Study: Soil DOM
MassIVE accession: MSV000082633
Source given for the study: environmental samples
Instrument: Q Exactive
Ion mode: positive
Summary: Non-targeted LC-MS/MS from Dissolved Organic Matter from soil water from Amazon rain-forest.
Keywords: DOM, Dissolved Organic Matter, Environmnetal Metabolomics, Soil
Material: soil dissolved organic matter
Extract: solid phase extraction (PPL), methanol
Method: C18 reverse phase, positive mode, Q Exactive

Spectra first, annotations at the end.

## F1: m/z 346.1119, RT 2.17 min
177.0539 : 25 C10H9O3+
191.0694 : 20 C11H11O3+
205.0484 : 29 C11H9O4+
219.0638 : 28 C12H11O4+
223.0597 : 25 C11H11O5+
237.0746 : 27 C12H13O5+
247.0591 : 24 C13H11O5+ loss of CH9NO4
247.0950 : 23
251.0530 : 24
265.0690 : 54 C13H13O6+ loss of CH7NO3
265.1056 : 24
283.0797 : 39 C13H15O7+ loss of CH5NO2
293.0638 : 55 C14H13O7+ loss of 2 H2O + NH3
293.1002 : 56
311.0743 : 100 C14H15O8+ loss of H2O + NH3
311.1105 : 63
329.0847 : 50 C14H17O9+ loss of NH3
329.1205 : 21
## F2: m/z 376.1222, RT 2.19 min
147.0434 : 22 C9H7O2+
179.0693 : 40 C10H11O3+
235.0588 : 33 C12H11O5+
263.0540 : 28 C13H11O6+
277.0693 : 37 C14H13O6+ loss of CH9NO4
277.1055 : 23
281.0638 : 44 C13H13O7+ loss of C2H9NO3
295.0434 : 21 C13H11O8+ loss of C2H11NO2
295.0800 : 53 C14H15O7+ loss of CH7NO3
299.0756 : 23 C13H15O8+ loss of C2H7NO2
309.0590 : 34 C14H13O8+ loss of CH9NO2
313.0900 : 45 C14H17O8+ loss of CH5NO2
323.0742 : 61 C15H15O8+ loss of 2 H2O + NH3
323.1111 : 38
327.0688 : 23 C14H15O9+ loss of CH7NO
341.0851 : 100 C15H17O9+ loss of H2O + NH3
341.1222 : 28
359.0938 : 26
## F3: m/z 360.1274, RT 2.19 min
219.0644 : 22 C12H11O4+
233.0802 : 20 C13H13O4+
237.0746 : 22 C12H13O5+
247.0591 : 23 C13H11O5+
261.0754 : 32 C14H13O5+ loss of CH9NO4
265.0699 : 32 C13H13O6+ loss of C2H9NO3
279.0849 : 51 C14H15O6+ loss of CH7NO3
297.0582 : 21
297.0955 : 40 C14H17O7+ loss of CH5NO2
307.0431 : 20
307.0795 : 53 C15H15O7+ loss of 2 H2O + NH3
307.1160 : 30
311.0746 : 20 C14H15O8+ loss of CH7NO
325.0531 : 34
325.0903 : 100 C15H17O8+ loss of H2O + NH3
325.1271 : 26
343.0631 : 26
343.1011 : 47 C15H19O9+ loss of NH3
## F4: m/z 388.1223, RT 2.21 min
205.0486 : 22 C11H9O4+
219.0646 : 26 C12H11O4+
247.0588 : 36 C13H11O5+
275.0542 : 33 C14H11O6+
279.0845 : 28 C14H15O6+
289.0692 : 33 C15H13O6+ loss of CH9NO4
293.0636 : 30 C14H13O7+ loss of C2H9NO3
307.0795 : 54 C15H15O7+ loss of CH7NO3
307.1157 : 24
317.0627 : 25
321.0591 : 21 C15H13O8+ loss of CH9NO2
325.0915 : 40 C15H17O8+ loss of CH5NO2
335.0742 : 68 C16H15O8+ loss of 2 H2O + NH3
335.1104 : 44
353.0457 : 21
353.0853 : 100 C16H17O9+ loss of H2O + NH3
353.1226 : 66
371.0955 : 50 C16H19O10+ loss of NH3
## F5: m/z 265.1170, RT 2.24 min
147.0801 : 2 C10H11O+
159.0797 : 3 C11H11O+
177.0537 : 3 C10H9O3+ loss of C3H8N2O
191.0694 : 3 C11H11O3+ loss of C2H6N2O
201.0533 : 2 C12H9O3+ loss of CH8N2O
205.0968 : 3 C11H13N2O2+ loss of C2H4O2
219.0648 : 4 C12H11O4+ loss of CH6N2
219.1151 : 5
219.1490 : 6
220.0963 : 3 C12H14NO3+ loss of CH3NO
229.0972 : 13 C13H13N2O2+ loss of 2 H2O
229.1324 : 5
233.0921 : 4
247.0221 : 2
247.0676 : 4
247.1065 : 40 C13H15N2O3+ loss of H2O
247.1429 : 13
265.1174 : 100 precursor
## F6: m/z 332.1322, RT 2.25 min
165.0536 : 17 C9H9O3+
191.0695 : 21 C11H11O3+
209.0437 : 17
219.0643 : 23 C12H11O4+
233.0799 : 31 C13H13O4+ loss of CH9NO4
237.0741 : 25 C12H13O5+ loss of C2H9NO3
251.0526 : 25
251.0902 : 40 C13H15O5+ loss of CH7NO3
269.0682 : 23
269.1010 : 35 C13H17O6+ loss of CH5NO2
279.0485 : 20
279.0849 : 47 C14H15O6+ loss of 2 H2O + NH3
279.1207 : 22
297.0591 : 44
297.0953 : 100 C14H17O7+ loss of H2O + NH3
297.1310 : 19
315.0687 : 23
315.1055 : 40 C14H19O8+ loss of NH3
## F7: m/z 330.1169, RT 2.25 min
175.0748 : 17 C11H11O2+
189.0541 : 19 C11H9O3+
191.0694 : 17 C11H11O3+
203.0688 : 21 C12H11O3+
207.0638 : 24 C11H11O4+
217.0487 : 16 C12H9O4+
221.0803 : 17 C12H13O4+
231.0639 : 18 C13H11O4+ loss of CH9NO4
235.0590 : 24 C12H11O5+ loss of C2H9NO3
249.0745 : 45 C13H13O5+ loss of CH7NO3
249.1118 : 21
267.0851 : 41 C13H15O6+ loss of CH5NO2
277.0693 : 45 C14H13O6+ loss of 2 H2O + NH3
277.1058 : 35
295.0798 : 100 C14H15O7+ loss of H2O + NH3
295.1161 : 50
313.0903 : 65 C14H17O8+ loss of NH3
313.1255 : 17
## F8: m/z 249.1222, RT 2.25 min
161.0592 : 1
161.0957 : 2 C11H13O+ loss of C2H4N2O2
175.0742 : 2 C11H11O2+ loss of C2H6N2O
188.0934 : 3
189.0522 : 1
189.0902 : 2 C12H13O2+ loss of CH4N2O
203.0807 : 4 C11H11N2O2+ loss of C2H6O
203.1183 : 6
205.1326 : 1
216.0883 : 3
217.0603 : 3
221.0921 : 2 C11H13N2O3+ loss of C2H4
231.0274 : 3
231.0423 : 1
231.0778 : 11
231.1121 : 41 C13H15N2O2+ loss of H2O
231.1485 : 2
249.1225 : 100 precursor

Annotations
F1 (346.1119): Ion C14H20NO9+, likely [M+NH4]+ of C14H16O9; structure open.
F2 (376.1222): Ion formula C15H22NO10+; adduct and structure open. Another ion of the same compound would help confirm this.
F3 (360.1274): Ion C15H22NO9+, likely [M+NH4]+ of C15H18O9; structure open. Confidence 0.96.
F4 (388.1223): Ion C16H22NO10+, likely [M+NH4]+ of C16H18O10; structure open.
F5 (265.1170): Ion formula C13H17N2O4+; adduct and structure open. Confidence 0.99.
F6 (332.1322): Ion C14H22NO8+, likely [M+NH4]+ of C14H18O8; structure open. Confidence 0.96.
F7 (330.1169): Ion C14H20NO8+, likely [M+NH4]+ of C14H16O8; structure open. Confidence 0.95.
F8 (249.1222): Ion formula C13H17N2O3+; adduct and structure open. Possibly formed in the source.
